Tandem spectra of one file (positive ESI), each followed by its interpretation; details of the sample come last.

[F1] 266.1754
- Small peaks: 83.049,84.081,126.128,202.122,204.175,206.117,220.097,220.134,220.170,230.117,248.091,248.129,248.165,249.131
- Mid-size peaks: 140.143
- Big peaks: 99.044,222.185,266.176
Ion formula C15H24NO3+; adduct and structure open. Retention time: 3.9 min.
Peak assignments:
266.176 = C15H24NO3+ (precursor)
248.165 = C15H22NO2+
222.185 = C14H24NO+
220.170 = C14H22NO+
204.175 = C14H22N+
140.143 = C9H18N+
99.044 = C5H7O2+
83.049 = C5H7O+

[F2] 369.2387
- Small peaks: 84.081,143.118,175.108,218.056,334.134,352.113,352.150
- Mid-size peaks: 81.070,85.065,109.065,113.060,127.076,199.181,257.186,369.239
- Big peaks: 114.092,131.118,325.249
Ion formula probably C19H33N2O5+. Retention time: 3.9 min.
Peak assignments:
369.239 = C19H33N2O5+ (precursor)
325.249 = C18H33N2O3+
257.186 = C13H25N2O3+
199.181 = C11H23N2O+
143.118 = C7H15N2O+
131.118 = C6H15N2O+
127.076 = C7H11O2+
114.092 = C6H12NO+
113.060 = C6H9O2+
109.065 = C7H9O+
85.065 = C5H9O+
81.070 = C6H9+

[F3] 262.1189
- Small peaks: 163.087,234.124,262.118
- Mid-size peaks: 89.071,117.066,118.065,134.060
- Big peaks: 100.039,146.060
Likely formula C13H15N3O3 ([M+H]+, ion C13H16N3O3+). Retention time: 3.9 min.
Peak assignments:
262.118 = C13H16N3O3+ (precursor)
146.060 = C9H8NO+
134.060 = C8H8NO+
118.065 = C8H8N+
117.066 = C4H9N2O2+
100.039 = C4H6NO2+
89.071 = C3H9N2O+

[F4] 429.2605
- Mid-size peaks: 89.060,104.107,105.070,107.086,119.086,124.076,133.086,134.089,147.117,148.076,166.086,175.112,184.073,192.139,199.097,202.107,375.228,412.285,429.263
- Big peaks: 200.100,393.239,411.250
Likely formula C21H36N2O7 ([M+H]+, ion C21H37N2O7+). Retention time: 4.0 min.
Peak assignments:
429.263 = C21H37N2O7+ (precursor)
411.250 = C21H35N2O6+
393.239 = C21H33N2O5+
375.228 = C21H31N2O4+
199.097 = C10H15O4+
192.139 = C12H18NO+
175.112 = C12H15O+
166.086 = C9H12NO2+
148.076 = C9H10NO+
147.117 = C11H15+
133.086 = C6H13O3+
124.076 = C7H10NO+
119.086 = C9H11+
107.086 = C8H11+
105.070 = C8H9+
104.107 = C5H14NO+
89.060 = C4H9O2+

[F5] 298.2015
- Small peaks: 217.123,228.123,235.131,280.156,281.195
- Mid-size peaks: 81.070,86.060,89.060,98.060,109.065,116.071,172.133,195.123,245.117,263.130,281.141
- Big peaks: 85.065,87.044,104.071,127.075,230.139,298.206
Unknown. Retention time: 4.0 min.

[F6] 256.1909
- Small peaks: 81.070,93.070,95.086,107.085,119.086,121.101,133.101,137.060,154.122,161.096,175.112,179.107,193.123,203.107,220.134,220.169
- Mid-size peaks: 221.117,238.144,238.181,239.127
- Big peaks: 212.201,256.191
Ion formula probably C14H26NO3+. Retention time: 4.1 min.
Peak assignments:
256.191 = C14H26NO3+ (precursor)
238.181 = C14H24NO2+
220.169 = C14H22NO+
212.201 = C13H26NO+
193.123 = C12H17O2+
179.107 = C11H15O2+
175.112 = C12H15O+
161.096 = C11H13O+
154.122 = C9H16NO+
137.060 = C8H9O2+
133.101 = C10H13+
119.086 = C9H11+
107.085 = C8H11+
95.086 = C7H11+
93.070 = C7H9+
81.070 = C6H9+

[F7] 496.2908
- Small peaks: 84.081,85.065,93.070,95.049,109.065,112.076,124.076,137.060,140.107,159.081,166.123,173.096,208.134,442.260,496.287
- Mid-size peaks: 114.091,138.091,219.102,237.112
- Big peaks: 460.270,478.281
Ion formula C26H42NO8+; adduct and structure open. Retention time: 4.2 min.
Peak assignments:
496.287 = C26H42NO8+ (precursor)
478.281 = C26H40NO7+
460.270 = C26H38NO6+
237.112 = C13H17O4+
219.102 = C13H15O3+
159.081 = C11H11O+
138.091 = C8H12NO+
114.091 = C6H12NO+

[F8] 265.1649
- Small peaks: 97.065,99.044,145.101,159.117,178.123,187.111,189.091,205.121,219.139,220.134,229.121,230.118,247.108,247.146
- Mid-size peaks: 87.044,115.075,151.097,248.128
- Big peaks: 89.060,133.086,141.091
Ion formula C12H25O6+; adduct and structure open. Retention time: 4.2 min.
Peak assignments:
151.097 = C6H15O4+
141.091 = C8H13O2+
133.086 = C6H13O3+
115.075 = C6H11O2+
97.065 = C6H9O+
89.060 = C4H9O2+
87.044 = C4H7O2+

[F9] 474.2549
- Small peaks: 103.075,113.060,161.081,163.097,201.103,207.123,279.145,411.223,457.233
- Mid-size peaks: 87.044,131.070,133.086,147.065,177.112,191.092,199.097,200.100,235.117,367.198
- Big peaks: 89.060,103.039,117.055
Likely formula C19H36O12 ([M+NH4]+, ion C19H40NO12+). Retention time: 4.3 min.
Ranked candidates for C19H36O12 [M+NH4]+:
COC(=O)COCCOCCOCCOCCOCCOCCOCCOCC(=O)O: 0.46
something else: 0.54
Peak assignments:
235.117 = C10H19O6+
207.123 = C9H19O5+
199.097 = C10H15O4+
191.092 = C8H15O5+
177.112 = C8H17O4+
147.065 = C6H11O4+
133.086 = C6H13O3+
131.070 = C6H11O3+
117.055 = C5H9O3+
113.060 = C6H9O2+
103.039 = C4H7O3+
89.060 = C4H9O2+
87.044 = C4H7O2+

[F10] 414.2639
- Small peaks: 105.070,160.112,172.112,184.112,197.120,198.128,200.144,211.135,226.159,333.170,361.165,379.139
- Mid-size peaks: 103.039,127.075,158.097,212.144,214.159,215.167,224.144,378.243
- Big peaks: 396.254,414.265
Ion formula C25H36NO4+; adduct and structure open. Retention time: 4.3 min.
Peak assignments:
414.265 = C25H36NO4+ (precursor)
396.254 = C25H34NO3+
378.243 = C25H32NO2+
226.159 = C16H20N+
224.144 = C16H18N+
215.167 = C15H21N+•
214.159 = C15H20N+
212.144 = C15H18N+
211.135 = C15H17N+•
200.144 = C14H18N+
198.128 = C14H16N+
184.112 = C13H14N+
172.112 = C12H14N+
160.112 = C11H14N+
158.097 = C11H12N+
127.075 = C7H11O2+
105.070 = C8H9+
103.039 = C4H7O3+

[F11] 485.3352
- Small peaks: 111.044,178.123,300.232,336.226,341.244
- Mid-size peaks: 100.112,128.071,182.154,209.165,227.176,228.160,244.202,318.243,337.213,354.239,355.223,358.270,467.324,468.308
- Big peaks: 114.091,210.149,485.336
Likely formula C24H44N4O6 ([M+H]+, ion C24H45N4O6+). Likely class: Fatty Acyls. Retention time: 4.4 min.
Peak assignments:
485.336 = C24H45N4O6+ (precursor)
468.308 = C24H42N3O6+
467.324 = C24H43N4O5+
358.270 = C18H36N3O4+
355.223 = C18H31N2O5+
354.239 = C18H32N3O4+
341.244 = C18H33N2O4+
337.213 = C18H29N2O4+
318.243 = C20H32NO2+
244.202 = C12H26N3O2+
228.160 = C12H22NO3+
227.176 = C12H23N2O2+
210.149 = C12H20NO2+
209.165 = C12H21N2O+
182.154 = C11H20NO+
178.123 = C11H16NO+
128.071 = C6H10NO2+
114.091 = C6H12NO+
111.044 = C6H7O2+
100.112 = C6H14N+

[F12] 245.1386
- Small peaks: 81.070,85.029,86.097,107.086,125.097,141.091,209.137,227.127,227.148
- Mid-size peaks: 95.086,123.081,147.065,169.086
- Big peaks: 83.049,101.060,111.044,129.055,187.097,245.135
No annotation. Retention time: 4.5 min.

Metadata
Source given for the study: Ocean Environmental Samples
Instrument: Q Exactive
Method: Q Exactive
Project: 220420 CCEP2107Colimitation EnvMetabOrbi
Keywords: Ocean
Repository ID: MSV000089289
